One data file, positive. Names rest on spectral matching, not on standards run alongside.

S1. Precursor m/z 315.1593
315.1588 461 C19H23O4+ precursor
283.1329 851 C18H19O3+
265.1225 610 C18H17O2+
183.1018 222 C10H15O3+
179.0705 193 C10H11O3+
151.0756 530 C9H11O2+
109.0653 723 C7H9O+
105.0704 999 C8H9+
91.0549 877 C7H7+
81.0707 392 C6H9+
Composition C19H23O4+; not identified further. (p = 0.99). Elutes at 4.7 min.

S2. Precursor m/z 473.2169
473.2182 668 C26H33O8+ precursor
387.1440 602 C21H23O7+
213.0761 999 C10H13O5+
199.0969 505 C10H15O4+
195.0657 377 C10H11O4+
181.0862 357 C10H13O3+
153.0549 635 C8H9O3+
139.0756 524 C8H11O2+
105.0705 742 C8H9+
69.0709 412 C5H9+
Ion formula probably C26H33O8+. (p = 0.59). Elutes at 4.7 min.

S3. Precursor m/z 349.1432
349.1433 999 C22H21O4+ precursor
331.1327 234
303.1371 72
261.0914 69 C18H13O2+
217.0859 171 C13H13O3+
175.0755 68 C11H11O2+
147.0440 57 C9H7O2+
115.0545 59 C9H7+
105.0703 684 C8H9+
91.0548 359 C7H7+
Composition C22H21O4+; not identified further. (p = 1.00). Elutes at 4.7 min.

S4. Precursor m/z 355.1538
355.1537 999 C21H23O5+ precursor
337.1432 285
325.1071 85 C19H17O5+
307.0958 271
305.1169 66
299.0921 73 C17H15O5+
223.0966 77 C12H15O4+
195.0286 69 C9H7O5+
105.0702 521 C8H9+
91.0548 396 C7H7+
Ion C21H23O5+, likely [M+H]+ of C21H22O5; structure open. Likely class: Linear 1,3-diarylpropanoids. (p = 0.99). Elutes at 4.9 min.

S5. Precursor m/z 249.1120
249.1120 112 C14H17O4+ precursor
217.0860 999 C13H13O3+
193.0496 347 C10H9O4+
189.0909 122 C12H13O2+
189.0544 48
175.0392 140 C10H7O3+
165.0549 75 C9H9O3+
161.0234 98 C9H5O3+
147.0440 247 C9H7O2+
69.0707 814 C5H9+
Composition C14H17O4+; not identified further. (p = 0.99). Elutes at 4.9 min.

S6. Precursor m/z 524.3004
524.3014 977 C31H42NO6+ precursor
506.2904 999 C31H40NO5+
474.2642 374 C30H36NO4+
446.2699 236 C29H36NO3+
404.2207 309 C23H32O6+•
400.1771 228 C22H26NO6+
336.1593 827 C18H24O6+•
322.1432 238 C17H22O6+•
300.1604 195 C18H22NO3+
242.1539 453 C16H20NO+
Ion formula probably C31H42NO6+. (p = 0.84). Elutes at 4.9 min.

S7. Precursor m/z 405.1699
405.1695 548 C25H25O5+ precursor
387.1595 42 C25H23O4+
319.1172 176
301.1070 999 C17H17O5+
283.0965 301 C17H15O4+
233.1172 46 C14H17O3+
229.0497 43 C13H9O4+
131.0493 201 C9H7O+
105.0703 41 C8H9+
59.0501 64 C3H7O+
Composition C25H25O5+; not identified further. (p = 0.96). Elutes at 5.0 min.

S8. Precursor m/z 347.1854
265.1221 153
247.0948 149
243.0646 116
183.1018 175 C10H15O3+
175.0750 125
151.0755 84 C9H11O2+
133.0650 86 C9H9O+
105.0703 999 C8H9+
91.0548 368 C7H7+
69.0707 172 C5H9+
Ion C20H27O5+, likely [M+H]+ of C20H26O5; structure open. (p = 0.96). Elutes at 5.0 min.

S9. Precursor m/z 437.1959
437.1934 114 C26H29O6+ precursor
419.1873 115 C26H27O5+
405.1695 107
313.0700 319
298.0464 153
255.0651 180
131.0492 999 C9H7O+
105.0700 143 C8H9+
103.0547 187 C8H7+
95.0498 131 C6H7O+
Ion C26H29O6+, likely [M+H]+ of C26H28O6; structure open. (p = 0.92). Elutes at 5.0 min.

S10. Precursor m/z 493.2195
493.2191 999 C27H34NaO7+ precursor
461.1938 79 C26H30NaO6+
425.1566 53
393.1309 113 C21H22NaO6+
365.1361 76 C20H22NaO5+
329.1366 65 C17H22NaO5+
309.0739 36 C16H14NaO5+
255.0624 39
219.0623 104
197.0574 78 C11H10NaO2+
Ion C27H34NaO7+, likely [M+Na]+ of C27H34O7; structure open. This ion alone may not settle the call. (p = 0.90). Elutes at 5.1 min.

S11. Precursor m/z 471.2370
385.1641 212
371.1487 978
369.1332 371
315.0861 170
197.0809 216 C10H13O4+
133.0650 176 C9H9O+
131.0494 158 C9H7O+
105.0703 999 C8H9+
91.0549 365 C7H7+
69.0707 261 C5H9+
Ion C27H35O7+, likely [M+H]+ of C27H34O7; structure open. (p = 0.97). Elutes at 5.1 min.

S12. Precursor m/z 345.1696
345.1700 28 C20H25O5+ precursor
313.1432 28
253.1222 23
245.0806 72
173.0599 144 C11H9O2+
131.0493 999 C9H7O+
103.0547 136 C8H7+
69.0708 52 C5H9+
Composition C20H25O5+; not identified further. (p = 0.99). Elutes at 5.1 min.

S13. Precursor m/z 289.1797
257.1533 276
201.0911 191 C13H13O2+
175.0754 892 C11H11O2+
133.0647 140 C9H9O+
125.0962 396 C8H13O+
109.0652 110 C7H9O+
107.0861 97 C8H11+
105.0703 999 C8H9+
91.0548 436 C7H7+
83.0862 102 C6H11+
Ion C18H25O3+, likely [M+H]+ of C18H24O3; structure open. (p = 0.96). Elutes at 5.1 min.

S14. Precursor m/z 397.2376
397.2377 999 C25H33O4+ precursor
347.2005 460 C24H27O2+
295.1692 211 C20H23O2+
279.1379 269
277.1587 295 C20H21O+
239.1070 145 C16H15O2+
195.1169 248 C15H15+
129.0702 136 C10H9+
121.0650 275 C8H9O+
91.0549 428 C7H7+
Composition C25H33O4+; not identified further. (p = 0.95). Elutes at 5.1 min.
Candidates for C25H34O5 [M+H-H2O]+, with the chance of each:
- COC(=O)CCCC=CCC1C(=O)C(C)(C)C(O)C1C=CC(O)Cc1ccccc1: 0.19
- COC(=O)CCCCCCC1C(=O)CC(O)C1C#CC(C)(O)CCc1ccccc1: 0.15
- not listed: 0.66

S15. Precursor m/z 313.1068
313.1070 203 C18H17O5+ precursor
280.0729 60
263.0701 92
217.0494 55
209.0446 54 C10H9O5+
207.0290 69 C10H7O5+
177.0182 181 C9H5O4+
133.0649 136 C9H9O+
105.0703 999 C8H9+
91.0548 812 C7H7+
Ion C18H17O5+, likely [M+H]+ of C18H16O5; structure open. Likely class: Linear 1,3-diarylpropanoids. (p = 0.93). Elutes at 5.2 min.

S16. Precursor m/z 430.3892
430.3890 399 C25H52NO4+ precursor
311.2945 999 C20H39O2+
203.1793 215 C15H23+
193.0862 45
175.0756 66
133.0651 72 C9H9O+
105.0703 176 C8H9+
95.0861 78 C7H11+
71.0863 60 C5H11+
57.0708 74 C4H9+
Composition C25H52NO4+; not identified further. (p = 0.93). Elutes at 5.2 min.
Candidates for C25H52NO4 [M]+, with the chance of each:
- bis(2-hydroxyethyl)-methyl-(2-octadecanoyloxyethyl)azanium, CCCCCCCCCCCCCCCCCC(=O)OCC[N+](C)(CCO)CCO: 0.36
- not listed: 0.64

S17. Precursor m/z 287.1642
287.1646 68 C18H23O3+ precursor
255.1381 206 C17H19O2+
199.0755 142 C13H11O2+
173.0599 982 C11H9O2+
131.0494 999 C9H7O+
125.0964 45 C8H13O+
113.0602 129 C6H9O2+
105.0704 43 C8H9+
103.0547 112 C8H7+
81.0707 44 C6H9+
Composition C18H23O3+; not identified further. (p = 0.99). Elutes at 5.2 min.

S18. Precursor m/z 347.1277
347.1277 500 C22H19O4+ precursor
261.0757 304
243.0652 999 C14H11O4+
215.0700 52
201.0547 67 C12H9O3+
189.0186 46
175.0754 160 C11H11O2+
147.0806 91 C10H11O+
147.0443 34
131.0492 147 C9H7O+
Ion C22H19O4+, likely [M+H]+ of C22H18O4; structure open. (p = 0.95). Elutes at 5.2 min.

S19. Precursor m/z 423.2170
405.2078 324 C26H29O4+
355.1539 465
299.0916 793 C17H15O5+
237.1124 524 C13H17O4+
231.1383 141 C15H19O2+
213.0397 438
195.0291 999 C9H7O5+
181.0499 376 C9H9O4+
131.0494 742 C9H7O+
105.0704 241 C8H9+
Composition C26H31O5+; not identified further. (p = 0.99). Elutes at 5.3 min.

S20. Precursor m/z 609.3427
591.3332 280 C36H47O7+
573.3227 188 C36H45O6+
381.2437 227 C25H33O3+
207.1375 198
135.1171 593 C10H15+
121.1016 213 C9H13+
107.0860 308 C8H11+
105.0704 999 C8H9+
93.0706 451 C7H9+
91.0548 386 C7H7+
Ion formula probably C36H49O8+. (p = 0.89). Elutes at 5.3 min.

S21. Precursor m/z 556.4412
556.4412 146 C28H62NO9+ precursor
371.2283 491 C16H35O9+
177.1126 100 C8H17O4+
133.0864 466 C6H13O3+
89.0605 999 C4H9O2+
87.0449 20
Ion C28H62NO9+, likely [M+NH4]+ of C28H58O9; structure open. (p = 0.98). Elutes at 5.3 min.
Candidates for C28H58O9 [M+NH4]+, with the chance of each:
- Octaethylene glycol monododecyl ether, CCCCCCCCCCCCOCCOCCOCCOCCOCCOCCOCCOCCO: 0.54
- not listed: 0.46

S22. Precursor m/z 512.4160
512.4154 145 C26H58NO8+ precursor
495.3857 42
327.2012 667
239.1500 33
177.1121 98 C8H17O4+
133.0860 456 C6H13O3+
107.0707 27
105.0701 28
89.0603 999 C4H9O2+
87.0446 30
Ion C26H58NO8+, likely [M+NH4]+ of C26H54O8; structure open. Likely class: Organooxygen compounds. (p = 0.96). Elutes at 5.4 min.
Candidates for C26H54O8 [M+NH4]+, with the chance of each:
- Dodecylheptaglycol, CCCCCCCCCCCCOCCOCCOCCOCCOCCOCCOCCO: 0.30
- CCCCCCCCCCC(C)OCCOCCOCCOCCOCCOCCOCCO (in silico): 0.05
- not listed: 0.65

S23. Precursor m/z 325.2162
325.2186 408 C22H29O2+ precursor
269.1532 79
175.0752 286 C11H11O2+
135.0801 102 C9H11O+
133.0646 60 C9H9O+
129.0699 153 C10H9+
105.0703 999 C8H9+
95.0860 60 C7H11+
91.0548 260 C7H7+
69.0706 65 C5H9+
Composition C22H29O2+; not identified further. (p = 0.99). Elutes at 5.4 min.

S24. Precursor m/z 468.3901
368.3528 649 C23H46NO2+
328.3215 66
311.2949 446
283.1752 648 C12H27O7+
177.1122 133
133.0860 594
102.0917 211
89.0604 999
62.0609 250
57.0708 107 C4H9+
Composition C24H54NO7+; not identified further. Likely class: Organooxygen compounds. (p = 0.98). Elutes at 5.4 min.

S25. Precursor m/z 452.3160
452.3158 999 C29H42NO3+ precursor
434.3065 176 C29H40NO2+
366.2427 178 C24H32NO2+
272.1641 157
244.1698 355 C16H22NO+
191.1434 224 C13H19O+
105.0703 534 C8H9+
91.0548 147 C7H7+
71.0864 199 C5H11+
69.0708 176 C5H9+
Ion formula probably C29H42NO3+. (p = 0.85). Elutes at 5.5 min.

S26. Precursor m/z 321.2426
275.2002 480
219.1744 999 C15H23O+
119.0859 254 C9H11+
107.0861 181 C8H11+
105.0707 192 C8H9+
93.0703 242 C7H9+
91.0549 208 C7H7+
81.0705 304 C6H9+
79.0549 191 C6H7+
67.0551 208 C5H7+
Composition C20H33O3+; not identified further. (p = 1.00). Elutes at 5.5 min.

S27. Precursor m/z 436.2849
436.2841 481 C28H38NO3+ precursor
380.2242 51 C24H30NO3+
368.2225 350 C23H30NO3+
312.1595 999 C19H22NO3+
312.0998 217
311.0921 130
256.0973 57 C15H14NO3+
230.1544 182 C15H20NO+
91.0549 262 C7H7+
69.0707 147 C5H9+
Ion C28H38NO3+, likely [M+H]+ of C28H37NO3; structure open. (p = 0.92). Elutes at 5.6 min.
Candidates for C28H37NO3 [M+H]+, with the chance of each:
- CCCCCC1=C(NCc2ccccc2)C(O)=C(CC=C(C)CCC=C(C)C)C(=O)C1=O: 0.45
- not listed: 0.55

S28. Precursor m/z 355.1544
355.1544 853 C21H23O5+ precursor
337.1439 150 C21H21O4+
325.1082 63 C19H17O5+
307.0970 221 C19H15O4+
305.1174 59 C20H17O3+
249.0765 50 C13H13O5+
223.0967 208 C12H15O4+
133.0649 77 C9H9O+
105.0705 999 C8H9+
91.0550 517 C7H7+
Composition C21H23O5+; not identified further. Likely class: Linear 1,3-diarylpropanoids. (p = 1.00). Elutes at 5.6 min.

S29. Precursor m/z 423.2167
355.1538 827
337.1419 92
291.1591 88 C17H23O4+
235.0965 999 C13H15O4+
223.0965 143 C12H15O4+
193.0860 119 C11H13O3+
193.0498 75 C10H9O4+
105.0703 585 C8H9+
91.0548 206 C7H7+
69.0708 136 C5H9+
Ion C26H31O5+, likely [M+H]+ of C26H30O5; structure open. (p = 0.96). Elutes at 5.6 min.

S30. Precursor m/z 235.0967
235.0966 999 C13H15O4+ precursor
220.0732 259 C12H12O4+•
217.0860 167 C13H13O3+
205.0497 272 C11H9O4+
203.0707 122 C12H11O3+
202.0627 89 C12H10O3+•
193.0861 448 C11H13O3+
193.0497 216 C10H9O4+
178.0262 93 C9H6O4+•
175.0757 111 C11H11O2+
Composition C13H15O4+; not identified further. (p = 1.00). Elutes at 5.6 min.

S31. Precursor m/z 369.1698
369.1696 156 C22H25O5+ precursor
237.1122 375 C13H17O4+
189.1273 99 C13H17O+
181.0496 999 C9H9O4+
169.0499 58 C8H9O4+
166.0264 36
153.0549 29
133.0649 22
105.0704 332 C8H9+
91.0549 69 C7H7+
Composition C22H25O5+; not identified further. (p = 0.98). Elutes at 5.6 min.

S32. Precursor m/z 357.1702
357.1702 111 C21H25O5+ precursor
301.1075 999 C17H17O5+
283.0969 356 C17H15O4+
268.0736 170 C16H12O4+•
251.0713 34
240.0777 28
195.0809 36
169.0499 519 C8H9O4+
167.0857 27
91.0550 256 C7H7+
Composition C21H25O5+; not identified further. Likely class: Linear 1,3-diarylpropanoids. (p = 1.00). Elutes at 5.6 min.

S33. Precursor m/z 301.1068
301.1069 999 C17H17O5+ precursor
283.0964 661
268.0732 410 C16H12O4+•
251.0695 89
240.0781 90
195.0803 124 C14H11O+
169.0496 951 C8H9O4+
154.0260 76
105.0700 75 C8H9+
91.0548 797 C7H7+
Ion C17H17O5+, likely [M+H]+ of C17H16O5; structure open. (p = 0.96). Elutes at 5.7 min.

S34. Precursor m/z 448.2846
448.2868 363 C29H38NO3+ precursor
392.2238 106 C25H30NO3+
380.2234 265 C24H30NO3+
364.2286 45 C24H30NO2+
324.1609 999 C20H22NO3+
242.1553 64 C16H20NO+
133.0654 57 C9H9O+
91.0553 180 C7H7+
71.0866 90 C5H11+
69.0711 102 C5H9+
Composition C29H38NO3+; not identified further. (p = 0.93). Elutes at 5.7 min.

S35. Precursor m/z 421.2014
421.2011 50 C26H29O5+ precursor
353.1384 707 C21H21O5+
252.0624 52
249.0757 999 C13H13O5+
235.0964 521
234.0524 58
193.0862 70 C11H13O3+
131.0493 940 C9H7O+
103.0548 174 C8H7+
69.0707 73 C5H9+
Ion C26H29O5+, likely [M+H]+ of C26H28O5; structure open. (p = 0.92). Elutes at 5.7 min.

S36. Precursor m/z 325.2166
193.1590 35
175.0755 449 C11H11O2+
159.1173 30
133.0656 42 C9H9O+
129.0701 115 C10H9+
121.1010 77 C9H13+
105.0704 999 C8H9+
95.0861 91 C7H11+
91.0549 494 C7H7+
81.0708 34
Composition C22H29O2+; not identified further. (p = 0.99). Elutes at 5.8 min.

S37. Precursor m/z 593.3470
593.3470 763 C36H49O7+ precursor
575.3361 233
507.2741 999 C31H39O6+
447.2524 607
135.1168 546 C10H15+
121.1013 246 C9H13+
107.0859 377 C8H11+
105.0703 720 C8H9+
93.0704 376 C7H9+
91.0546 406 C7H7+
Composition C36H49O7+; not identified further. (p = 0.97). Elutes at 5.9 min.

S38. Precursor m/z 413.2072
413.2075 587 C23H29N2O5+ precursor
222.1127 166 C12H16NO3+
210.1123 23
204.1022 999 C12H14NO2+
190.0864 34 C11H12NO2+
189.0787 72
173.0838 132 C11H11NO+•
105.0703 35
Tentative: Reserpiline (C23H28N2O5, [M+H]+), COC(=O)C1=COC(C)C2CN3CCc4c([nH]c5cc(OC)c(OC)cc45)C3CC12, or a close isomer. Elutes at 6.0 min.

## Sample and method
Species: Secamone ligustrifolia
Acquired on: Q Exactive
Sample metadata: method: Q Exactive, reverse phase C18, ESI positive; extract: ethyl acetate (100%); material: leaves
Dataset: sdiv ecometabolomics toydataset
Tags: ecometabolomics
MassIVE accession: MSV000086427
